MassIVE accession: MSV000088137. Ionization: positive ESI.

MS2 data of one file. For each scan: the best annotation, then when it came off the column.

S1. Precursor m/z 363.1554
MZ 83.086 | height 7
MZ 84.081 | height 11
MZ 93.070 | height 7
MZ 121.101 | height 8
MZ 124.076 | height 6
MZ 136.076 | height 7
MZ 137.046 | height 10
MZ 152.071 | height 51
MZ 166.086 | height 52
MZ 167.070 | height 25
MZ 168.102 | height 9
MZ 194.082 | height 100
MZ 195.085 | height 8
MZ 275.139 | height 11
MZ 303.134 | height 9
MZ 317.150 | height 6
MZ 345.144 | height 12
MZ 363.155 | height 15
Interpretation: C18H23N2O6+; most likely C18H22N2O6 as [M+H]+. No structure assigned. Estimated probability 0.92. Retention time: 2.8 min.
Assigned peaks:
83.086 C6H11+
84.081 C5H10N+
93.070 C7H9+
121.101 C9H13+
124.076 C7H10NO+
136.076 C8H10NO+
152.071 C8H10NO2+
166.086 C9H12NO2+
167.070 C9H11O3+
168.102 C9H14NO2+
194.082 C10H12NO3+
275.139 C15H19N2O3+
303.134 C16H19N2O4+
317.150 C17H21N2O4+
345.144 C18H21N2O5+
363.155 C18H23N2O6+ (precursor)

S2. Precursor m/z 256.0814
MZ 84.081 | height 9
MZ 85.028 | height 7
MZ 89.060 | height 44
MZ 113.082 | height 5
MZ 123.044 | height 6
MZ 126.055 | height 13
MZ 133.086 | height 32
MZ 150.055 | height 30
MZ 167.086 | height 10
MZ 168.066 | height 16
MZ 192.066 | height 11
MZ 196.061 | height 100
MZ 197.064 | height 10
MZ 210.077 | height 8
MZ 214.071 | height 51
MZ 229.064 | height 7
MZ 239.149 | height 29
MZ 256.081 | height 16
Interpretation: C11H14NO6+; most likely C11H13NO6 as [M+H]+. No structure assigned. Estimated probability 0.87. Retention time: 1.1 min.
Assigned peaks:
84.081 C5H10N+
85.028 C4H5O2+
89.060 C4H9O2+
123.044 C7H7O2+
126.055 C6H8NO2+
150.055 C8H8NO2+
168.066 C8H10NO3+
192.066 C10H10NO3+
196.061 C9H10NO4+
210.077 C10H12NO4+
214.071 C9H12NO5+
256.081 C11H14NO6+ (precursor)

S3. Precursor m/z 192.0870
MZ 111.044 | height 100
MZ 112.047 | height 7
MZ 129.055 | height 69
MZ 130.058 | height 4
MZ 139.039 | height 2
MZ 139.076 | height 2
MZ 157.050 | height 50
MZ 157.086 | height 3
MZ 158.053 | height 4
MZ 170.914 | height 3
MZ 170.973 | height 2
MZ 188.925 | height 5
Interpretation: C7H14NO5+; most likely C7H10O5 as [M+NH4]+. No structure assigned. Estimated probability 0.99. Retention time: 0.6 min.
Possible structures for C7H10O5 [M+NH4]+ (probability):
4-oxoheptanedioic acid, O=C(O)CCC(=O)CCC(=O)O (0.34)
2-Oxoheptanedioic acid, O=C(O)CCCCC(=O)C(=O)O (0.05)
something else (0.61)
Assigned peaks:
111.044 C6H7O2+
129.055 C6H9O3+
157.050 C7H9O4+

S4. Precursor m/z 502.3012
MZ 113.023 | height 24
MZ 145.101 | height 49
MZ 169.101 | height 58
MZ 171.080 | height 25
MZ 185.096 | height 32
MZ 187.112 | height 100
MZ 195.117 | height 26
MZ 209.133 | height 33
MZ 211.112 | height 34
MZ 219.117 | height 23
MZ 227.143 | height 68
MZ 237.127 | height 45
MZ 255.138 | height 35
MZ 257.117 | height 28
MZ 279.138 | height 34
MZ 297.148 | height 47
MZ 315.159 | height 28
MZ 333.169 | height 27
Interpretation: C25H44NO9+; most likely C25H40O9 as [M+NH4]+. No structure assigned. Estimated probability 0.95. Retention time: 3.1 min.
Assigned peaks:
113.023 C5H5O3+
145.101 C11H13+
169.101 C13H13+
171.080 C12H11O+
185.096 C13H13O+
187.112 C13H15O+
195.117 C15H15+
209.133 C16H17+
211.112 C15H15O+
219.117 C17H15+
227.143 C16H19O+
237.127 C17H17O+
255.138 C17H19O2+
257.117 C16H17O3+

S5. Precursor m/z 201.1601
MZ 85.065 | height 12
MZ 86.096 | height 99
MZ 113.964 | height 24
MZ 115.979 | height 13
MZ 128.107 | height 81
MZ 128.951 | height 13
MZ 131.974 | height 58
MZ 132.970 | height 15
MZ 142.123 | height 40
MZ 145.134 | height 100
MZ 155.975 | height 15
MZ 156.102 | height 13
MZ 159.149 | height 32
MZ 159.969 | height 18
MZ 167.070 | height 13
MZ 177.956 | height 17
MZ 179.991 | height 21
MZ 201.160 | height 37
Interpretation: C10H21N2O2+; most likely C10H20N2O2 as [M+H]+. No structure assigned. Class: Carboxylic acids and derivatives. Estimated probability 0.92. Retention time: 1.4 min.
Possible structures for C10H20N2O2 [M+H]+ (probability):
CCC(=O)NCCCCCNC(C)=O (in silico) (0.15)
something else (0.85)
Assigned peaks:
85.065 C5H9O+
86.096 C5H12N+
128.107 C7H14NO+
142.123 C8H16NO+
145.134 C7H17N2O+
156.102 C8H14NO2+
159.149 C8H19N2O+
201.160 C10H21N2O2+ (precursor)

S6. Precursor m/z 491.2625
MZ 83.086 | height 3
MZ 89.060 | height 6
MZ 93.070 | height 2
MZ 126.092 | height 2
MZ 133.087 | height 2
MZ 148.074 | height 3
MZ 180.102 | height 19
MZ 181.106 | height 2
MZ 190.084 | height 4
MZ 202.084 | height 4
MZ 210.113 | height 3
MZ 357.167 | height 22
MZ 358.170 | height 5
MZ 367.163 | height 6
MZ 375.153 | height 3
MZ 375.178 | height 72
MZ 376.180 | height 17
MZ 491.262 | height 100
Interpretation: C25H40NaO8+; most likely C25H40O8 as [M+Na]+. No structure assigned. Estimated probability 0.92. Retention time: 3.2 min.
Assigned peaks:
83.086 C6H11+
89.060 C4H9O2+
357.167 C19H26NaO5+
375.178 C19H28NaO6+
491.262 C25H40NaO8+ (precursor)

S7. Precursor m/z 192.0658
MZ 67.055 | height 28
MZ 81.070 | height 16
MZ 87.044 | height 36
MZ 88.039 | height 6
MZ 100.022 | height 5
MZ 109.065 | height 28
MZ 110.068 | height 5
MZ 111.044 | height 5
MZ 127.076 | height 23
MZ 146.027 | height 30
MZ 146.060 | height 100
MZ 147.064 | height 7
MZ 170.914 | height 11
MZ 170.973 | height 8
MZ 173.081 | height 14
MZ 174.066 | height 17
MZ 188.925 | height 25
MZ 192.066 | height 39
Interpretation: The ion is C10H10NO3+. Estimated probability 0.95. Retention time: 0.7 min.
Possible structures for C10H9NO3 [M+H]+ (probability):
5-hydroxyindole-3-acetic acid, O=C(O)Cc1c[nH]c2ccc(O)cc12 (0.14)
2-(2-hydroxy-1H-indol-5-yl)acetic acid, O=C(O)Cc1ccc2[nH]c(O)cc2c1 (0.03)
something else (0.83)
Assigned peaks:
67.055 C5H7+
87.044 C4H7O2+
88.039 C3H6NO2+
109.065 C7H9O+
111.044 C6H7O2+
146.060 C9H8NO+
192.066 C10H10NO3+ (precursor)

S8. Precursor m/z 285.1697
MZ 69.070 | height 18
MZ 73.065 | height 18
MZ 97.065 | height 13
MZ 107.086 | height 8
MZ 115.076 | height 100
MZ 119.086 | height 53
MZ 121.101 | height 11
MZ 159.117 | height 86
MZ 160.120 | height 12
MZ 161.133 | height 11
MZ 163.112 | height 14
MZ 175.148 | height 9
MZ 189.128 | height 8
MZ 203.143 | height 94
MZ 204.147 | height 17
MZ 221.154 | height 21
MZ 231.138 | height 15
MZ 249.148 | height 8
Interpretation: The ion is C15H25O5+. Estimated probability 0.99. Retention time: 2.8 min.
Assigned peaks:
69.070 C5H9+
73.065 C4H9O+
97.065 C6H9O+
107.086 C8H11+
115.076 C6H11O2+
119.086 C9H11+
121.101 C9H13+
159.117 C12H15+
161.133 C12H17+
163.112 C11H15O+
175.148 C13H19+
189.128 C13H17O+
203.143 C14H19O+
221.154 C14H21O2+
231.138 C15H19O2+
249.148 C15H21O3+

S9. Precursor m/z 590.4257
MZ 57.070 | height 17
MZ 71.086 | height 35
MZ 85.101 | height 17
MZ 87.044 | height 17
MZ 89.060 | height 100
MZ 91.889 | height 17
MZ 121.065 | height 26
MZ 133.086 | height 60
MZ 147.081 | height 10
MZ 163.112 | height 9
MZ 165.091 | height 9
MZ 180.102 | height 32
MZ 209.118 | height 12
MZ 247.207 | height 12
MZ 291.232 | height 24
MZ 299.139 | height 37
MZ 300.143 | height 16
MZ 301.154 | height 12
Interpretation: The ion is C31H60NO9+. Class: Phenol ethers. Estimated probability 0.99. Retention time: 5.9 min.
Assigned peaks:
57.070 C4H9+
71.086 C5H11+
85.101 C6H13+
87.044 C4H7O2+
121.065 C8H9O+
147.081 C10H11O+
163.112 C11H15O+
165.091 C10H13O2+
180.102 C10H14NO2+
209.118 C12H17O3+
247.207 C17H27O+
291.232 C19H31O2+

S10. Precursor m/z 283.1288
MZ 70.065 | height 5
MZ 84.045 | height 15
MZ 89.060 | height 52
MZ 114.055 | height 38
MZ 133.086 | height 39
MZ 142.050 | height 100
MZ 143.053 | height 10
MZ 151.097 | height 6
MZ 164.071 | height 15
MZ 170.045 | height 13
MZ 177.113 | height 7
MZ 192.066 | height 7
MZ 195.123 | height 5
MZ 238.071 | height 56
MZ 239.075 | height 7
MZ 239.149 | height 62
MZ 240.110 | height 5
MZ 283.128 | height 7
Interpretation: The ion is C13H19N2O5+. Estimated probability 0.93. Retention time: 1.0 min.
Assigned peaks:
70.065 C4H8N+
84.045 C4H6NO+
89.060 C4H9O2+
114.055 C5H8NO2+
133.086 C6H13O3+
142.050 C6H8NO3+
151.097 C6H15O4+
164.071 C9H10NO2+
170.045 C7H8NO4+
192.066 C10H10NO3+
238.071 C11H12NO5+
283.128 C13H19N2O5+ (precursor)

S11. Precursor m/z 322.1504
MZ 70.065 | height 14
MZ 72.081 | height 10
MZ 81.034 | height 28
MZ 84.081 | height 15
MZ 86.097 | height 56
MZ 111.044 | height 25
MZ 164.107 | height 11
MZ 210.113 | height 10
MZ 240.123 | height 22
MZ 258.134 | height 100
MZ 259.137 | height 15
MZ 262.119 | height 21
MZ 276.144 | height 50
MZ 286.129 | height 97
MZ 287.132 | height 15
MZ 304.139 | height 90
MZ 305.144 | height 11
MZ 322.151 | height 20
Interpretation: C13H24NO8+; most likely C13H23NO8 as [M+H]+. No structure assigned. Class: Carboxylic acids and derivatives. Estimated probability 0.98. Retention time: 0.6 min.
Assigned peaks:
70.065 C4H8N+
72.081 C4H10N+
81.034 C5H5O+
84.081 C5H10N+
86.097 C5H12N+
111.044 C6H7O2+
164.107 C10H14NO+
210.113 C11H16NO3+
240.123 C12H18NO4+
258.134 C12H20NO5+
276.144 C12H22NO6+
286.129 C13H20NO6+
304.139 C13H22NO7+
322.151 C13H24NO8+ (precursor)

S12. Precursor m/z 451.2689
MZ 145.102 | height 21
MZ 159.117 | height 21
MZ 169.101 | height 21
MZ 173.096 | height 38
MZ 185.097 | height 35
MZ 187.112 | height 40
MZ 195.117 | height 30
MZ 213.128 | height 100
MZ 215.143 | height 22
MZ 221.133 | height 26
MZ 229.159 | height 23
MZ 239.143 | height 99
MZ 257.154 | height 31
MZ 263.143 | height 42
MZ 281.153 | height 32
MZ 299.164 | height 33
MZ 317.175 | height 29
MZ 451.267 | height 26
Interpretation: C25H39O7+; most likely C25H38O7 as [M+H]+. No structure assigned. Estimated probability 0.96. Retention time: 3.2 min.
Assigned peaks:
145.102 C11H13+
159.117 C12H15+
169.101 C13H13+
173.096 C12H13O+
185.097 C13H13O+
187.112 C13H15O+
195.117 C15H15+
213.128 C15H17O+
215.143 C15H19O+
221.133 C17H17+
229.159 C16H21O+
239.143 C17H19O+
257.154 C17H21O2+
317.175 C19H25O4+
451.267 C25H39O7+ (precursor)

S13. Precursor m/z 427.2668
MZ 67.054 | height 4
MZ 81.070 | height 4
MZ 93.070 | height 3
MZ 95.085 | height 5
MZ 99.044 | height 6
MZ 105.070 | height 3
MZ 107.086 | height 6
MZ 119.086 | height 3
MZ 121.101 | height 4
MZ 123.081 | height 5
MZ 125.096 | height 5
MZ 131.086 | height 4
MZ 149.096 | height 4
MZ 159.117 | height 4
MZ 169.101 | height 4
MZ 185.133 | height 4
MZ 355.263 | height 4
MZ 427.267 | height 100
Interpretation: C21H40NaO7+; most likely C21H40O7 as [M+Na]+. No structure assigned. Class: Fatty Acyls. This ion alone may not settle the call. Estimated probability 0.90. Retention time: 4.2 min.
Assigned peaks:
67.054 C5H7+
81.070 C6H9+
93.070 C7H9+
95.085 C7H11+
99.044 C5H7O2+
105.070 C8H9+
107.086 C8H11+
119.086 C9H11+
121.101 C9H13+
123.081 C8H11O+
125.096 C8H13O+
131.086 C10H11+
149.096 C10H13O+
159.117 C12H15+
169.101 C13H13+
185.133 C14H17+
427.267 C21H40NaO7+ (precursor)

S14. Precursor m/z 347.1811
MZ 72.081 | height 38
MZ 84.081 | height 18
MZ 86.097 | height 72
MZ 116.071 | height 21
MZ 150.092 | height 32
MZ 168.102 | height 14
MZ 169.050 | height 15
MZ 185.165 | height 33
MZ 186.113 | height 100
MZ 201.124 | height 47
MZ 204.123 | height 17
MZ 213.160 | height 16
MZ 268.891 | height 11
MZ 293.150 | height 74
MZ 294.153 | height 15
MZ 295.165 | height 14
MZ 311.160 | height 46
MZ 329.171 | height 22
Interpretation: C15H27N2O7+; most likely C15H26N2O7 as [M+H]+. No structure assigned. Class: Carboxylic acids and derivatives. Estimated probability 0.74. Retention time: 0.6 min.
Assigned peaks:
72.081 C4H10N+
84.081 C5H10N+
86.097 C5H12N+
116.071 C5H10NO2+
150.092 C9H12NO+
168.102 C9H14NO2+
169.050 C8H9O4+
185.165 C10H21N2O+
186.113 C9H16NO3+
201.124 C9H17N2O3+
204.123 C9H18NO4+
213.160 C11H21N2O2+
293.150 C15H21N2O4+
311.160 C15H23N2O5+
329.171 C15H25N2O6+

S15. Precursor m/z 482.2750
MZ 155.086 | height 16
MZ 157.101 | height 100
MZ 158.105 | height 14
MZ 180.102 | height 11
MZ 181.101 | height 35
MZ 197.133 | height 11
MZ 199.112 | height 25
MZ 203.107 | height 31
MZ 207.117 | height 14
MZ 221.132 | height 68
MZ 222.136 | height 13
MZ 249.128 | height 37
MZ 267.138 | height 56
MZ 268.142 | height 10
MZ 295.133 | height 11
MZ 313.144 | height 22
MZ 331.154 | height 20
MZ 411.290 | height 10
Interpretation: C25H40NO8+; most likely C25H36O8 as [M+NH4]+. No structure assigned. Estimated probability 0.97. Retention time: 4.1 min.
Assigned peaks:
155.086 C12H11+
157.101 C12H13+
180.102 C10H14NO2+
181.101 C14H13+
197.133 C15H17+
199.112 C14H15O+
203.107 C13H15O2+
207.117 C16H15+
221.132 C17H17+
249.128 C18H17O+

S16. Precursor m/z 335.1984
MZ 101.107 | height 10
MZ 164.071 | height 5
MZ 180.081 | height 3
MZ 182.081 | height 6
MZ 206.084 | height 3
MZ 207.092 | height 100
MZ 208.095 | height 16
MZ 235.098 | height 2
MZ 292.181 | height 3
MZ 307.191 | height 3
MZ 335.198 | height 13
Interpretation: C19H23N6+; most likely C19H22N6 as [M+H]+. No structure assigned. Class: Benzene and substituted derivatives. Estimated probability 0.98. Retention time: 3.1 min.
Possible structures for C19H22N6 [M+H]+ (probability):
CCCCC(N)=NCc1ccc(-c2ccccc2-c2nn[nH]n2)cc1 (0.29)
CN1CCN(Cc2ccc(-c3ccccc3-c3nn[nH]n3)cc2)CC1 (0.17)
something else (0.54)
Assigned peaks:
101.107 C5H13N2+
207.092 C14H11N2+
335.198 C19H23N6+ (precursor)

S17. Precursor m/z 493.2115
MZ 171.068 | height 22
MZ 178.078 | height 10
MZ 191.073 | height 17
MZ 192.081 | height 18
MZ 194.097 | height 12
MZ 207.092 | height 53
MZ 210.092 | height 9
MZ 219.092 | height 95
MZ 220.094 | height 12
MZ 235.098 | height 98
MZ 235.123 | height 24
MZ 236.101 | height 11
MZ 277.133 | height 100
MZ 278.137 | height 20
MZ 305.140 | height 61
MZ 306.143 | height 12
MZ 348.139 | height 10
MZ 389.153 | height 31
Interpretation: C26H30ClN6O2+; most likely C26H29ClN6O2 as [M+H]+. No structure assigned. Estimated probability 0.97. Retention time: 4.6 min.
Assigned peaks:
171.068 C8H12ClN2+
191.073 C14H9N+•
192.081 C14H10N+
194.097 C14H12N+
207.092 C14H11N2+
210.092 C14H12NO+
219.092 C15H11N2+
235.098 C14H11N4+
235.123 C16H15N2+
277.133 C18H17N2O+
305.140 C18H17N4O+
389.153 C23H22ClN4+

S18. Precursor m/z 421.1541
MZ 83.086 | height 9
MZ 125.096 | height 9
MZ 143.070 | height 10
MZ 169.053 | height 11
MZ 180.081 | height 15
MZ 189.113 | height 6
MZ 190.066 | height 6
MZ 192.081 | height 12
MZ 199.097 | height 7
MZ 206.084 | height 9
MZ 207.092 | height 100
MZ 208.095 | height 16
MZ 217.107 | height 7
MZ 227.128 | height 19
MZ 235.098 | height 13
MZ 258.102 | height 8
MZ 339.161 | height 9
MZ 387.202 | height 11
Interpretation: C22H21ClN6O, [M+H]+: Losartan Carboxaldehyde or an isomer (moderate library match). CCCCc1nc(Cl)c(C=O)n1Cc1ccc(-c2ccccc2-c2nn[nH]n2)cc1. Belongs to Organoheterocyclic compounds / Azoles. Retention time: 3.7 min.
Assigned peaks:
169.053 C8H10ClN2+
180.081 C13H10N+
190.066 C14H8N+
192.081 C14H10N+
207.092 C14H11N2+
235.098 C14H11N4+
258.102 C17H12N3+
339.161 C22H19N4+

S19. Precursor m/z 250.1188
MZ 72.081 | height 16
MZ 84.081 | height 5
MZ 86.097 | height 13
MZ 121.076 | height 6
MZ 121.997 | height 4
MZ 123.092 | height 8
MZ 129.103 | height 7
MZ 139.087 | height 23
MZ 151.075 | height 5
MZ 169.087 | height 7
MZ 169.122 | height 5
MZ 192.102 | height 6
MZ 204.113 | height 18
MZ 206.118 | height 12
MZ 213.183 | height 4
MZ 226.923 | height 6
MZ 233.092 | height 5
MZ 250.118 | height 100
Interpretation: Ion formula probably C12H16N3O3+. Estimated probability 0.87. Retention time: 1.9 min.
Assigned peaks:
72.081 C4H10N+
84.081 C5H10N+
86.097 C5H12N+
121.076 C7H9N2+
123.092 C7H11N2+
129.103 C6H13N2O+
139.087 C7H11N2O+
151.075 C9H11O2+
169.087 C9H13O3+
192.102 C11H14NO2+
204.113 C11H14N3O+
233.092 C12H13N2O3+
250.118 C12H16N3O3+ (precursor)

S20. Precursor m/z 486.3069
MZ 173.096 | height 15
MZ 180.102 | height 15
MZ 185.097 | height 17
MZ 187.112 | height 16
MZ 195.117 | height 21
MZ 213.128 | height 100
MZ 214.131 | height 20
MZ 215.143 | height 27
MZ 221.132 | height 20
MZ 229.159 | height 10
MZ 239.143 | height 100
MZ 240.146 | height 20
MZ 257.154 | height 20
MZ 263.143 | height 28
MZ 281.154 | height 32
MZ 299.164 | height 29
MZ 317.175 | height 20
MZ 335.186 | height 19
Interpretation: C25H44NO8+; most likely C25H40O8 as [M+NH4]+. No structure assigned. Estimated probability 0.93. Retention time: 3.3 min.
Assigned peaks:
173.096 C12H13O+
180.102 C10H14NO2+
185.097 C13H13O+
187.112 C13H15O+
195.117 C15H15+
213.128 C15H17O+
215.143 C15H19O+
221.132 C17H17+
229.159 C16H21O+
239.143 C17H19O+
257.154 C17H21O2+
263.143 C19H19O+

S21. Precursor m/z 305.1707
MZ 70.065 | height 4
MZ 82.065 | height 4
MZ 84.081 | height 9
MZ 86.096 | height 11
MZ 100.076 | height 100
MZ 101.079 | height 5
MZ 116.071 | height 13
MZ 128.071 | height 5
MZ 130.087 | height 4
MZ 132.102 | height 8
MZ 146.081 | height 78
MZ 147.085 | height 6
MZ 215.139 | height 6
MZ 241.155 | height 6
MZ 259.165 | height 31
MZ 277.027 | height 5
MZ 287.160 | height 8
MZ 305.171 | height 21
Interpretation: C13H25N2O6+; most likely C13H24N2O6 as [M+H]+. No structure assigned. Class: Carboxylic acids and derivatives. Estimated probability 0.98. Retention time: 1.1 min.
Possible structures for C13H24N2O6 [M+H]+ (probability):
CCC(C)C(NC(=O)C(NC(C)C(=O)O)C(C)O)C(=O)O (in silico) (0.05)
CCC(C)C(NC(=O)C(C)NC(C(=O)O)C(C)O)C(=O)O (in silico) (0.05)
something else (0.90)
Assigned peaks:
70.065 C4H8N+
84.081 C5H10N+
86.096 C5H12N+
100.076 C5H10NO+
116.071 C5H10NO2+
128.071 C6H10NO2+
130.087 C6H12NO2+
132.102 C6H14NO2+
146.081 C6H12NO3+
215.139 C10H19N2O3+
241.155 C12H21N2O3+
259.165 C12H23N2O4+
287.160 C13H23N2O5+
305.171 C13H25N2O6+ (precursor)

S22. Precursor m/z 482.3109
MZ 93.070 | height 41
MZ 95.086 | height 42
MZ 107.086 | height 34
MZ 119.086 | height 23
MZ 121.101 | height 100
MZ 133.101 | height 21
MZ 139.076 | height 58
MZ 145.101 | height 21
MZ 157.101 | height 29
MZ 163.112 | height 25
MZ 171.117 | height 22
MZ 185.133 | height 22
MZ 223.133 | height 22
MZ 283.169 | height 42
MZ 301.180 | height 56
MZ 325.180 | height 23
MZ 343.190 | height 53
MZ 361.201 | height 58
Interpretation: C26H44NO7+; most likely C26H40O7 as [M+NH4]+. No structure assigned. Estimated probability 0.96. Retention time: 3.4 min.
Assigned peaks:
93.070 C7H9+
95.086 C7H11+
107.086 C8H11+
119.086 C9H11+
121.101 C9H13+
133.101 C10H13+
139.076 C8H11O2+
145.101 C11H13+
157.101 C12H13+
163.112 C11H15O+
171.117 C13H15+
185.133 C14H17+
223.133 C13H19O3+

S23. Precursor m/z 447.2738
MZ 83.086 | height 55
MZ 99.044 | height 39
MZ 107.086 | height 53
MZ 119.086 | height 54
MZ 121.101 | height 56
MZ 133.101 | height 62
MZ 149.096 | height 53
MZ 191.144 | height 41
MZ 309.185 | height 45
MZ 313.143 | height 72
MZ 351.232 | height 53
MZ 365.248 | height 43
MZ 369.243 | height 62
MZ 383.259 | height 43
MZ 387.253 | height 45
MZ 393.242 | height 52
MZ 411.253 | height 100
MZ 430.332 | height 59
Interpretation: The ion is C26H39O6+. Estimated probability 0.99. Retention time: 3.4 min.
Assigned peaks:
83.086 C6H11+
99.044 C5H7O2+
107.086 C8H11+
119.086 C9H11+
121.101 C9H13+
133.101 C10H13+
149.096 C10H13O+
191.144 C13H19O+
351.232 C24H31O2+
365.248 C25H33O2+
369.243 C24H33O3+
383.259 C25H35O3+
387.253 C24H35O4+
393.242 C26H33O3+
411.253 C26H35O4+

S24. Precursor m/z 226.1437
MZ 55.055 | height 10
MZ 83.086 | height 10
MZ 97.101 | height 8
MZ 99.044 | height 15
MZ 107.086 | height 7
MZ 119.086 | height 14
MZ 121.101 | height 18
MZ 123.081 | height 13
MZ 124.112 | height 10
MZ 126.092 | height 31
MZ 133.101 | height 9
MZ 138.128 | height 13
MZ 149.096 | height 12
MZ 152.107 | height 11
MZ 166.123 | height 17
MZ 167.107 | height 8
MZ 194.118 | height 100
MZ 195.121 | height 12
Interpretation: The ion is C12H20NO3+. Estimated probability 1.00. Retention time: 2.7 min.
Assigned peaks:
55.055 C4H7+
83.086 C6H11+
97.101 C7H13+
99.044 C5H7O2+
107.086 C8H11+
119.086 C9H11+
121.101 C9H13+
123.081 C8H11O+
124.112 C8H14N+
126.092 C7H12NO+
133.101 C10H13+
138.128 C9H16N+
149.096 C10H13O+
152.107 C9H14NO+
166.123 C10H16NO+
167.107 C10H15O2+
194.118 C11H16NO2+
